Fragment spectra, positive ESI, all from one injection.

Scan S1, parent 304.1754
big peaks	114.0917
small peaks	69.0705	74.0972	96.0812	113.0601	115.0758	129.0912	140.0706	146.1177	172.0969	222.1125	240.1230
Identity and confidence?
Likely formula C14H25NO6 ([M+H]+, ion C14H26NO6+). Observed at 4.3 min.
Peak assignments: 240.1230 C12H18NO4+ (loss of C2H8O2); 115.0758 C6H11O2+; 114.0917 C6H12NO+; 96.0812 C6H10N+; 74.0972 C4H12N+; 69.0705 C5H9+

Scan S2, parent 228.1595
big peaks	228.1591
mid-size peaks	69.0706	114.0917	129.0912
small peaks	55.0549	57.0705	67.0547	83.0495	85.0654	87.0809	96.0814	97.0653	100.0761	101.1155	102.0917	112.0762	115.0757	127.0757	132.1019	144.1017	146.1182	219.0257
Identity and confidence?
The ion is C12H22NO3+. Observed at 4.2 min.
Peak assignments: 228.1591 C12H22NO3+ (precursor); 146.1182 C7H16NO2+ (loss of C5H6O); 144.1017 C7H14NO2+ (loss of C5H8O); 129.0912 C7H13O2+ (loss of C5H9NO); 127.0757 C7H11O2+; 115.0757 C6H11O2+; 114.0917 C6H12NO+; 112.0762 C6H10NO+; 100.0761 C5H10NO+; 97.0653 C6H9O+; 96.0814 C6H10N+; 87.0809 C5H11O+; 85.0654 C5H9O+; 69.0706 C5H9+; 67.0547 C5H7+; 57.0705 C4H9+; 55.0549 C4H7+

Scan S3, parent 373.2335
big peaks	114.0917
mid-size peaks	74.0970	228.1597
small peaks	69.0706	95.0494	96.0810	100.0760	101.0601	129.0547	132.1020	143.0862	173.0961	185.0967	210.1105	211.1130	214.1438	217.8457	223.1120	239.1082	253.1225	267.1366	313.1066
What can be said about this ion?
Likely formula C18H32N2O6 ([M+H]+, ion C18H33N2O6+). Observed at 4.3 min.
Chance of each structure for C18H32N2O6 [M+H]+: O=C(O)CCCCCNC(=O)CCCCC(=O)NCCCCCC(=O)O (0.10); not listed (0.90)
Peak assignments: 228.1597 C12H22NO3+; 214.1438 C11H20NO3+; 211.1130 C15H15O+; 185.0967 C13H13O+; 173.0961 C12H13O+; 143.0862 C11H11+; 132.1020 C6H14NO2+; 129.0547 C6H9O3+; 114.0917 C6H12NO+; 101.0601 C5H9O2+; 100.0760 C5H10NO+; 96.0810 C6H10N+; 95.0494 C6H7O+; 74.0970 C4H12N+; 69.0706 C5H9+

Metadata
Source given for the study: environmental samples
Mass spectrometer: Q Exactive HF
Preparation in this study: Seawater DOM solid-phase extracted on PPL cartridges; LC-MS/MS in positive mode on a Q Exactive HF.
Setting: ocean cast 43
Extract: PPL solid-phase extraction
Method: LC-MS/MS positive mode, Q Exactive HF
Material: seawater dissolved organic matter
Project: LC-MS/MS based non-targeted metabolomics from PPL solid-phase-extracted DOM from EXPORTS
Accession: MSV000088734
